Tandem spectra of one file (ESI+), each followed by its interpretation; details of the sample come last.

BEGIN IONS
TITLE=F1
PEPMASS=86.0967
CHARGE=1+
56.0497 92 C3H6N+ (loss of C2H6)
57.0575 97
58.0653 16 C3H8N+ (loss of C2H4)
67.0545 3
69.0701 100 C5H9+ (loss of NH3)
70.0653 12 C4H8N+ (loss of CH4)
71.0732 3
86.0966 78 precursor
END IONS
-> Composition C5H12N+; not identified further. (p = 1.00). tR 228 s.

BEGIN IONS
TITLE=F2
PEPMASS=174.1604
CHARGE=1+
51.9401 3
58.0653 15 C3H8N+ (loss of C5H12N2O)
84.0811 3
86.0966 13 C5H12N+ (loss of C3H8N2O)
103.1231 6 C5H15N2+ (loss of C3H5NO)
114.9483 2
128.0530 3
129.1024 100 C6H13N2O+ (loss of C2H7N)
132.9589 5
174.1602 3 precursor
END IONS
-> Composition C8H20N3O+; not identified further. (p = 0.98). tR 258 s.
Chance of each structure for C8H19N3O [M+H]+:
30% 1-[3-(dimethylamino)propyl]-3-ethylurea, CCNC(=O)NCCCN(C)C
3% 3-[3-(dimethylamino)propyl]-1,1-dimethylurea, CN(C)CCCNC(=O)N(C)C
67% not listed

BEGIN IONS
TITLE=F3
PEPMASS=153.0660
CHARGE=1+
53.0388 13 C4H5+ (loss of C3H4N2O2)
58.9428 5
67.0181 4 C4H3O+ (loss of C3H6N2O)
80.0497 19 C5H6N+ (loss of C2H3NO2)
92.0497 100 C6H6N+ (loss of CH3NO2)
95.0130 10 C5H3O2+ (loss of C2H6N2)
104.9484 5
106.9640 6
108.0447 34 C6H6NO+ (loss of CH3NO)
153.0661 13 precursor
END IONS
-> [M+H]+ of C7H8N2O2; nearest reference Cn1ccc(=O)c(C(=N)O)c1, or a close isomer. Compound class: Pyridines and derivatives. tR 258 s.

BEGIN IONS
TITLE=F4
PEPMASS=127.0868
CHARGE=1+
53.0387 5 C4H5+ (loss of C2H6N2O)
56.0496 28 C3H6N+ (loss of C3H5NO)
57.0700 8 C4H9+ (loss of C2H2N2O)
67.0544 5 C5H7+ (loss of CH4N2O)
84.0809 100 C5H10N+ (loss of HNCO)
97.0078 5
99.0034 5
110.0238 6
116.9662 9
127.0867 33 precursor
END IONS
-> C6H11N2O+; most likely C6H10N2O as [M+H]+. No structure assigned. (p = 0.90). tR 256 s.
Chance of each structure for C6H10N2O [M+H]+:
14% C=CC1NC(=O)NC1C (in silico)
10% 4-ethyl-5,6-dihydro-1H-pyrimidin-2-one, CCC1=NC(=O)NCC1
6% 5-ethyl-3,4-dihydro-1H-pyrimidin-2-one, CCC1=CNC(=O)NC1
4% 5-ethyl-4-methyl-1,3-oxazol-2-amine, CCc1oc(N)nc1C
4% 4-ethyl-5-methyl-1,3-oxazol-2-amine, CCc1nc(N)oc1C
62% not listed

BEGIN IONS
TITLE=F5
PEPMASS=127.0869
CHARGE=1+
53.0388 4
56.0497 31 C3H6N+ (loss of C3H5NO)
57.0701 8 C4H9+ (loss of C2H2N2O)
67.0544 6 C5H7+ (loss of CH4N2O)
81.0338 6 C5H5O+ (loss of CH6N2)
84.0810 100 C5H10N+ (loss of HNCO)
97.0078 5
113.0191 6
116.9664 5
127.0868 33 precursor
END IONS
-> C6H11N2O+; most likely C6H10N2O as [M+H]+. No structure assigned. (p = 0.90). tR 259 s.
Chance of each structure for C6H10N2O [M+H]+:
14% C=CC1NC(=O)NC1C (in silico)
10% 4-ethyl-5,6-dihydro-1H-pyrimidin-2-one, CCC1=NC(=O)NCC1
6% 5-ethyl-3,4-dihydro-1H-pyrimidin-2-one, CCC1=CNC(=O)NC1
4% 5-ethyl-4-methyl-1,3-oxazol-2-amine, CCc1oc(N)nc1C
4% 4-ethyl-5-methyl-1,3-oxazol-2-amine, CCc1nc(N)oc1C
62% not listed

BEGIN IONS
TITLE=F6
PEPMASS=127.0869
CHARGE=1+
53.0388 4
55.0181 4
56.0497 31 C3H6N+ (loss of C3H5NO)
57.0700 9 C4H9+ (loss of C2H2N2O)
67.0544 7 C5H7+ (loss of CH4N2O)
81.0337 4
84.0810 100 C5H10N+ (loss of HNCO)
109.0286 4
113.0191 6
127.0867 34 precursor
END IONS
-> Composition C6H11N2O+; not identified further. May be an in-source fragment. (p = 1.00). tR 248 s.

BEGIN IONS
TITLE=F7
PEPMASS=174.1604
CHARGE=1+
51.9401 3
58.0653 16 C3H8N+ (loss of C5H12N2O)
84.0810 5 C5H10N+ (loss of C3H10N2O)
86.0966 14 C5H12N+ (loss of C3H8N2O)
103.1232 8 C5H15N2+ (loss of C3H5NO)
114.9484 3
129.1024 100 C6H13N2O+ (loss of C2H7N)
132.9588 4
174.1604 4 precursor
END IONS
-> Composition C8H20N3O+; not identified further. (p = 0.98). tR 239 s.
Chance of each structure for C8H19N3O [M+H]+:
30% 1-[3-(dimethylamino)propyl]-3-ethylurea, CCNC(=O)NCCCN(C)C
3% 3-[3-(dimethylamino)propyl]-1,1-dimethylurea, CN(C)CCCNC(=O)N(C)C
67% not listed

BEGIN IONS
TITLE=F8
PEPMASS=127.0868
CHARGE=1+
53.0388 5 C4H5+ (loss of C2H6N2O)
56.0497 28 C3H6N+ (loss of C3H5NO)
57.0701 5 C4H9+ (loss of C2H2N2O)
67.0545 6 C5H7+ (loss of CH4N2O)
82.0654 4
84.0810 100 C5H10N+ (loss of HNCO)
97.0079 3
113.0192 5
116.9663 5
127.0867 37 precursor
END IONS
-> C6H11N2O+; most likely C6H10N2O as [M+H]+. No structure assigned. (p = 0.91). tR 268 s.
Chance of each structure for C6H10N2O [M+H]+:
14% C=CC1NC(=O)NC1C (in silico)
10% 4-ethyl-5,6-dihydro-1H-pyrimidin-2-one, CCC1=NC(=O)NCC1
6% 5-ethyl-3,4-dihydro-1H-pyrimidin-2-one, CCC1=CNC(=O)NC1
4% 5-ethyl-4-methyl-1,3-oxazol-2-amine, CCc1oc(N)nc1C
4% 4-ethyl-5-methyl-1,3-oxazol-2-amine, CCc1nc(N)oc1C
62% not listed

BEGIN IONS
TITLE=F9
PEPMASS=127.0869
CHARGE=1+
53.0388 4 C4H5+ (loss of C2H6N2O)
56.0497 27 C3H6N+ (loss of C3H5NO)
57.0701 7 C4H9+ (loss of C2H2N2O)
67.0545 7 C5H7+ (loss of CH4N2O)
81.0337 3
84.0810 100 C5H10N+ (loss of HNCO)
99.0034 3
109.0287 4
113.0193 3
127.0868 30 precursor
END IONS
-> C6H11N2O+; most likely C6H10N2O as [M+H]+. No structure assigned. (p = 0.90). tR 242 s.
Chance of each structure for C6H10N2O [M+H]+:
14% C=CC1NC(=O)NC1C (in silico)
10% 4-ethyl-5,6-dihydro-1H-pyrimidin-2-one, CCC1=NC(=O)NCC1
6% 5-ethyl-3,4-dihydro-1H-pyrimidin-2-one, CCC1=CNC(=O)NC1
4% 5-ethyl-4-methyl-1,3-oxazol-2-amine, CCc1oc(N)nc1C
4% 4-ethyl-5-methyl-1,3-oxazol-2-amine, CCc1nc(N)oc1C
62% not listed

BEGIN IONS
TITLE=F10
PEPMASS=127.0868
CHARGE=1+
53.0388 6 C4H5+ (loss of C2H6N2O)
56.0497 29 C3H6N+ (loss of C3H5NO)
57.0700 6 C4H9+ (loss of C2H2N2O)
67.0545 6 C5H7+ (loss of CH4N2O)
69.0338 3
72.0446 3
81.0338 5 C5H5O+ (loss of CH6N2)
84.0810 100 C5H10N+ (loss of HNCO)
109.0287 4
127.0868 29 precursor
END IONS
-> C6H11N2O+; most likely C6H10N2O as [M+H]+. No structure assigned. (p = 0.91). tR 236 s.
Chance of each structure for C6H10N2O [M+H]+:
14% C=CC1NC(=O)NC1C (in silico)
10% 4-ethyl-5,6-dihydro-1H-pyrimidin-2-one, CCC1=NC(=O)NCC1
6% 5-ethyl-3,4-dihydro-1H-pyrimidin-2-one, CCC1=CNC(=O)NC1
4% 5-ethyl-4-methyl-1,3-oxazol-2-amine, CCc1oc(N)nc1C
4% 4-ethyl-5-methyl-1,3-oxazol-2-amine, CCc1nc(N)oc1C
62% not listed

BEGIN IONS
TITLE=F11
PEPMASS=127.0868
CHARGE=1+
53.0388 4
56.0497 24 C3H6N+ (loss of C3H5NO)
57.0701 7 C4H9+ (loss of C2H2N2O)
67.0545 6 C5H7+ (loss of CH4N2O)
81.0337 5 C5H5O+ (loss of CH6N2)
84.0810 100 C5H10N+ (loss of HNCO)
99.0036 4
109.0286 3
113.0191 5
127.0868 30 precursor
END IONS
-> C6H11N2O+; most likely C6H10N2O as [M+H]+. No structure assigned. (p = 0.90). tR 244 s.
Chance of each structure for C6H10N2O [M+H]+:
14% C=CC1NC(=O)NC1C (in silico)
10% 4-ethyl-5,6-dihydro-1H-pyrimidin-2-one, CCC1=NC(=O)NCC1
6% 5-ethyl-3,4-dihydro-1H-pyrimidin-2-one, CCC1=CNC(=O)NC1
4% 5-ethyl-4-methyl-1,3-oxazol-2-amine, CCc1oc(N)nc1C
4% 4-ethyl-5-methyl-1,3-oxazol-2-amine, CCc1nc(N)oc1C
62% not listed

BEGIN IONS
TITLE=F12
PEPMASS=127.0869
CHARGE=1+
53.0388 6 C4H5+ (loss of C2H6N2O)
55.0181 4
56.0497 34 C3H6N+ (loss of C3H5NO)
57.0701 8 C4H9+ (loss of C2H2N2O)
67.0544 8 C5H7+ (loss of CH4N2O)
81.0337 4
84.0810 100 C5H10N+ (loss of HNCO)
85.0511 3
116.9663 5
127.0868 33 precursor
END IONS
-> C6H11N2O+; most likely C6H10N2O as [M+H]+. No structure assigned. (p = 0.91). tR 227 s.
Chance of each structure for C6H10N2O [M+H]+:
14% C=CC1NC(=O)NC1C (in silico)
10% 4-ethyl-5,6-dihydro-1H-pyrimidin-2-one, CCC1=NC(=O)NCC1
6% 5-ethyl-3,4-dihydro-1H-pyrimidin-2-one, CCC1=CNC(=O)NC1
4% 5-ethyl-4-methyl-1,3-oxazol-2-amine, CCc1oc(N)nc1C
4% 4-ethyl-5-methyl-1,3-oxazol-2-amine, CCc1nc(N)oc1C
62% not listed

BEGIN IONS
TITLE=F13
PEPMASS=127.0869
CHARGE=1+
53.0388 4 C4H5+ (loss of C2H6N2O)
56.0497 32 C3H6N+ (loss of C3H5NO)
57.0701 10 C4H9+ (loss of C2H2N2O)
67.0545 7 C5H7+ (loss of CH4N2O)
81.0337 6 C5H5O+ (loss of CH6N2)
84.0810 100 C5H10N+ (loss of HNCO)
97.0079 5
99.0443 4
113.0191 3
127.0868 24 precursor
END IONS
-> C6H11N2O+; most likely C6H10N2O as [M+H]+. No structure assigned. (p = 0.91). tR 239 s.
Chance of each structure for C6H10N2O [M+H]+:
14% C=CC1NC(=O)NC1C (in silico)
10% 4-ethyl-5,6-dihydro-1H-pyrimidin-2-one, CCC1=NC(=O)NCC1
6% 5-ethyl-3,4-dihydro-1H-pyrimidin-2-one, CCC1=CNC(=O)NC1
4% 5-ethyl-4-methyl-1,3-oxazol-2-amine, CCc1oc(N)nc1C
4% 4-ethyl-5-methyl-1,3-oxazol-2-amine, CCc1nc(N)oc1C
62% not listed

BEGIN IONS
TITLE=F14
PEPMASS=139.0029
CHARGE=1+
55.0180 14 C3H3O+ (loss of C3O3)
68.9973 100 C3HO2+ (loss of C3H2O2)
76.0309 8
93.0575 28
111.0079 25 C5H3O3+ (loss of CO)
END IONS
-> Composition C6H3O4+; not identified further. (p = 0.97). tR 227 s.
Chance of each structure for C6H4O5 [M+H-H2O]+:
12% 4-hydroxy-6-oxopyran-3-carboxylic acid, O=C(O)c1coc(=O)cc1O
10% 4-hydroxy-6-oxopyran-2-carboxylic acid, O=C(O)c1cc(O)cc(=O)o1
8% 2-hydroxy-6-oxopyran-4-carboxylic acid, O=C(O)c1cc(O)oc(=O)c1
70% not listed

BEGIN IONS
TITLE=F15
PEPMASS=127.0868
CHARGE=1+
53.0388 6 C4H5+ (loss of C2H6N2O)
56.0496 30 C3H6N+ (loss of C3H5NO)
57.0700 10 C4H9+ (loss of C2H2N2O)
67.0544 7 C5H7+ (loss of CH4N2O)
84.0809 100 C5H10N+ (loss of HNCO)
109.0285 5
110.0238 7
113.0191 6
116.9664 6
127.0867 29 precursor
END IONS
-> Composition C6H11N2O+; not identified further. May be an in-source fragment. (p = 0.99). tR 253 s.

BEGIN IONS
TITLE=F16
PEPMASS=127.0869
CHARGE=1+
55.0180 4
56.0496 35 C3H6N+ (loss of C3H5NO)
57.0701 6 C4H9+ (loss of C2H2N2O)
67.0544 7 C5H7+ (loss of CH4N2O)
81.0336 5 C5H5O+ (loss of CH6N2)
84.0810 100 C5H10N+ (loss of HNCO)
109.0287 5
113.0190 6
116.9663 5
127.0868 35 precursor
END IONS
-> C6H11N2O+; most likely C6H10N2O as [M+H]+. No structure assigned. (p = 0.91). tR 262 s.
Chance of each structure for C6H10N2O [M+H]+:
14% C=CC1NC(=O)NC1C (in silico)
10% 4-ethyl-5,6-dihydro-1H-pyrimidin-2-one, CCC1=NC(=O)NCC1
6% 5-ethyl-3,4-dihydro-1H-pyrimidin-2-one, CCC1=CNC(=O)NC1
4% 5-ethyl-4-methyl-1,3-oxazol-2-amine, CCc1oc(N)nc1C
4% 4-ethyl-5-methyl-1,3-oxazol-2-amine, CCc1nc(N)oc1C
62% not listed

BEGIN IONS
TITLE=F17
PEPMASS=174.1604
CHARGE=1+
51.9401 3
58.0653 17 C3H8N+ (loss of C5H12N2O)
84.0810 4
86.0966 15 C5H12N+ (loss of C3H8N2O)
99.9608 3
103.1231 6 C5H15N2+ (loss of C3H5NO)
128.0531 3
129.1024 100 C6H13N2O+ (loss of C2H7N)
132.9589 4
174.1601 3 precursor
END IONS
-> Composition C8H20N3O+; not identified further. (p = 0.98). tR 251 s.
Chance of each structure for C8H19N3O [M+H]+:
30% 1-[3-(dimethylamino)propyl]-3-ethylurea, CCNC(=O)NCCCN(C)C
3% 3-[3-(dimethylamino)propyl]-1,1-dimethylurea, CN(C)CCCNC(=O)N(C)C
67% not listed

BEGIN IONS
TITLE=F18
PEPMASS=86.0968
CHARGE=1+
56.0497 35 C3H6N+ (loss of C2H6)
56.9650 31
57.0575 24
58.0653 21 C3H8N+ (loss of C2H4)
65.8818 13
69.0337 19
69.0701 44 C5H9+ (loss of NH3)
86.0966 100 precursor
END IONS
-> Composition C5H12N+; not identified further. (p = 1.00). tR 247 s.

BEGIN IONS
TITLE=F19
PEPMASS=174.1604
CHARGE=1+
51.9401 3
58.0653 16 C3H8N+ (loss of C5H12N2O)
84.0810 5 C5H10N+ (loss of C3H10N2O)
86.0966 14 C5H12N+ (loss of C3H8N2O)
103.1232 6 C5H15N2+ (loss of C3H5NO)
129.1024 100 C6H13N2O+ (loss of C2H7N)
132.9590 5
145.9978 2
174.1606 3 precursor
END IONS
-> Composition C8H20N3O+; not identified further. (p = 0.98). tR 267 s.
Chance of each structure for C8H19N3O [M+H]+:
30% 1-[3-(dimethylamino)propyl]-3-ethylurea, CCNC(=O)NCCCN(C)C
3% 3-[3-(dimethylamino)propyl]-1,1-dimethylurea, CN(C)CCCNC(=O)N(C)C
67% not listed

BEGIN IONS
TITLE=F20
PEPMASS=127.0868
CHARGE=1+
53.0388 5 C4H5+ (loss of C2H6N2O)
56.0497 30 C3H6N+ (loss of C3H5NO)
57.0700 9 C4H9+ (loss of C2H2N2O)
67.0544 6 C5H7+ (loss of CH4N2O)
84.0810 100 C5H10N+ (loss of HNCO)
97.0079 5
109.0285 4
113.0191 6
116.9665 5
127.0868 33 precursor
END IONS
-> Composition C6H11N2O+; not identified further. May be an in-source fragment. (p = 1.00). tR 251 s.

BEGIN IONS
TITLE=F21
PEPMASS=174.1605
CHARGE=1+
51.9401 3
58.0653 15 C3H8N+ (loss of C5H12N2O)
84.0809 4
86.0966 16 C5H12N+ (loss of C3H8N2O)
103.1232 6 C5H15N2+ (loss of C3H5NO)
114.9485 3
128.0529 3
129.1024 100 C6H13N2O+ (loss of C2H7N)
132.9589 4
174.1602 2 precursor
END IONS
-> Composition C8H20N3O+; not identified further. (p = 0.98). tR 261 s.
Chance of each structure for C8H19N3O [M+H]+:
30% 1-[3-(dimethylamino)propyl]-3-ethylurea, CCNC(=O)NCCCN(C)C
3% 3-[3-(dimethylamino)propyl]-1,1-dimethylurea, CN(C)CCCNC(=O)N(C)C
67% not listed

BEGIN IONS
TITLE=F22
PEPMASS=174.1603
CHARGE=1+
51.9401 3
58.0653 16 C3H8N+ (loss of C5H12N2O)
84.0809 4
86.0966 13 C5H12N+ (loss of C3H8N2O)
96.9378 3
103.1231 6 C5H15N2+ (loss of C3H5NO)
114.9483 3
129.1024 100 C6H13N2O+ (loss of C2H7N)
132.9589 5
174.1602 3 precursor
END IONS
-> Composition C8H20N3O+; not identified further. (p = 0.98). tR 264 s.
Chance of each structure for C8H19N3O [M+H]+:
30% 1-[3-(dimethylamino)propyl]-3-ethylurea, CCNC(=O)NCCCN(C)C
3% 3-[3-(dimethylamino)propyl]-1,1-dimethylurea, CN(C)CCCNC(=O)N(C)C
67% not listed

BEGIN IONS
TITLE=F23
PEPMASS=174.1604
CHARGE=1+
58.0653 18 C3H8N+ (loss of C5H12N2O)
84.0810 5 C5H10N+ (loss of C3H10N2O)
86.0966 16 C5H12N+ (loss of C3H8N2O)
96.9378 3
103.1231 6 C5H15N2+ (loss of C3H5NO)
106.0043 3
114.9484 2
129.1024 100 C6H13N2O+ (loss of C2H7N)
132.9590 5
174.1606 2 precursor
END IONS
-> Composition C8H20N3O+; not identified further. (p = 0.98). tR 236 s.
Chance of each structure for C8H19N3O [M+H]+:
30% 1-[3-(dimethylamino)propyl]-3-ethylurea, CCNC(=O)NCCCN(C)C
3% 3-[3-(dimethylamino)propyl]-1,1-dimethylurea, CN(C)CCCNC(=O)N(C)C
67% not listed

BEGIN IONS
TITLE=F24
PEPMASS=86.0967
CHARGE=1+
53.0137 9
56.0179 5
56.0497 25 C3H6N+ (loss of C2H6)
56.9650 6
57.0575 20
58.0654 9 C3H8N+ (loss of C2H4)
69.0701 30 C5H9+ (loss of NH3)
86.0966 100 precursor
END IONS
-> Composition C5H12N+; not identified further. (p = 1.00). tR 236 s.

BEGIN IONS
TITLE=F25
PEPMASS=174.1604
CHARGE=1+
58.0653 19 C3H8N+ (loss of C5H12N2O)
71.0605 3
84.0809 3
86.0966 15 C5H12N+ (loss of C3H8N2O)
87.0442 3
102.0374 5
103.1232 8 C5H15N2+ (loss of C3H5NO)
128.0531 7
129.1024 100 C6H13N2O+ (loss of C2H7N)
132.9590 6
END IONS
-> Composition C8H20N3O+; not identified further. (p = 0.98). tR 248 s.
Chance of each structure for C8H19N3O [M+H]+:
30% 1-[3-(dimethylamino)propyl]-3-ethylurea, CCNC(=O)NCCCN(C)C
3% 3-[3-(dimethylamino)propyl]-1,1-dimethylurea, CN(C)CCCNC(=O)N(C)C
67% not listed

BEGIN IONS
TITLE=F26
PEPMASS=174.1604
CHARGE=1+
51.9401 3
58.0653 17 C3H8N+ (loss of C5H12N2O)
71.0606 5 C3H7N2+ (loss of C5H13NO)
84.0809 4
86.0603 3
86.0966 14 C5H12N+ (loss of C3H8N2O)
87.0443 7
103.1231 6 C5H15N2+ (loss of C3H5NO)
129.1024 100 C6H13N2O+ (loss of C2H7N)
132.9590 4
END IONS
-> Composition C8H20N3O+; not identified further. (p = 0.98). tR 229 s.
Chance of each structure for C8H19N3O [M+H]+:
30% 1-[3-(dimethylamino)propyl]-3-ethylurea, CCNC(=O)NCCCN(C)C
3% 3-[3-(dimethylamino)propyl]-1,1-dimethylurea, CN(C)CCCNC(=O)N(C)C
67% not listed

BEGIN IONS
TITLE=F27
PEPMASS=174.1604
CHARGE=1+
51.9401 3
58.0653 17 C3H8N+ (loss of C5H12N2O)
84.0809 3
86.0966 15 C5H12N+ (loss of C3H8N2O)
103.1231 6 C5H15N2+ (loss of C3H5NO)
129.1023 100 C6H13N2O+ (loss of C2H7N)
132.9588 7
174.1600 3 precursor
END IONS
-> Composition C8H20N3O+; not identified further. (p = 1.00). tR 245 s.
Chance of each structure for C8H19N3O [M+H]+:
20% 1-[3-(dimethylamino)propyl]-3-ethylurea, CCNC(=O)NCCCN(C)C
80% not listed

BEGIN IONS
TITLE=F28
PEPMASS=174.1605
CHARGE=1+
51.9401 3
58.0653 19 C3H8N+ (loss of C5H12N2O)
84.0810 3
86.0967 14 C5H12N+ (loss of C3H8N2O)
96.9378 2
103.1232 6 C5H15N2+ (loss of C3H5NO)
114.9484 2
129.1024 100 C6H13N2O+ (loss of C2H7N)
132.9589 4
174.1603 2 precursor
END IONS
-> Composition C8H20N3O+; not identified further. (p = 0.98). tR 242 s.
Chance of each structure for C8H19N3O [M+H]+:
30% 1-[3-(dimethylamino)propyl]-3-ethylurea, CCNC(=O)NCCCN(C)C
3% 3-[3-(dimethylamino)propyl]-1,1-dimethylurea, CN(C)CCCNC(=O)N(C)C
67% not listed

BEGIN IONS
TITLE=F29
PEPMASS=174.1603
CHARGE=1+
51.9401 2
58.0653 15 C3H8N+ (loss of C5H12N2O)
84.0810 4
86.0966 16 C5H12N+ (loss of C3H8N2O)
96.9378 3
103.1232 7 C5H15N2+ (loss of C3H5NO)
114.9483 3
129.1024 100 C6H13N2O+ (loss of C2H7N)
132.9590 3
174.1601 3 precursor
END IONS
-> Composition C8H20N3O+; not identified further. (p = 0.98). tR 254 s.
Chance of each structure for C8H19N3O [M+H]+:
30% 1-[3-(dimethylamino)propyl]-3-ethylurea, CCNC(=O)NCCCN(C)C
3% 3-[3-(dimethylamino)propyl]-1,1-dimethylurea, CN(C)CCCNC(=O)N(C)C
67% not listed

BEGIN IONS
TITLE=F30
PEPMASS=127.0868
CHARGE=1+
53.0387 5 C4H5+ (loss of C2H6N2O)
56.0496 33 C3H6N+ (loss of C3H5NO)
57.0700 6 C4H9+ (loss of C2H2N2O)
67.0545 6 C5H7+ (loss of CH4N2O)
69.0337 4
72.0446 4
81.0337 6 C5H5O+ (loss of CH6N2)
84.0809 100 C5H10N+ (loss of HNCO)
109.0284 3
127.0867 29 precursor
END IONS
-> C6H11N2O+; most likely C6H10N2O as [M+H]+. No structure assigned. (p = 0.91). tR 230 s.
Chance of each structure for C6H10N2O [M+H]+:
14% C=CC1NC(=O)NC1C (in silico)
10% 4-ethyl-5,6-dihydro-1H-pyrimidin-2-one, CCC1=NC(=O)NCC1
6% 5-ethyl-3,4-dihydro-1H-pyrimidin-2-one, CCC1=CNC(=O)NC1
4% 5-ethyl-4-methyl-1,3-oxazol-2-amine, CCc1oc(N)nc1C
4% 4-ethyl-5-methyl-1,3-oxazol-2-amine, CCc1nc(N)oc1C
62% not listed

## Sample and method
Sample origin: Mus musculus
MS platform: Orbitrap ID-X
Preparation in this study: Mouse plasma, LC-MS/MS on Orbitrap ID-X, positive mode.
Treatment: Daboia russelii venom
Method: positive mode, Orbitrap ID-X
Time: 6 h
Material: plasma
Title: Snake Metabolomics bothrops Daboia
Keywords: Snake Metabolomics
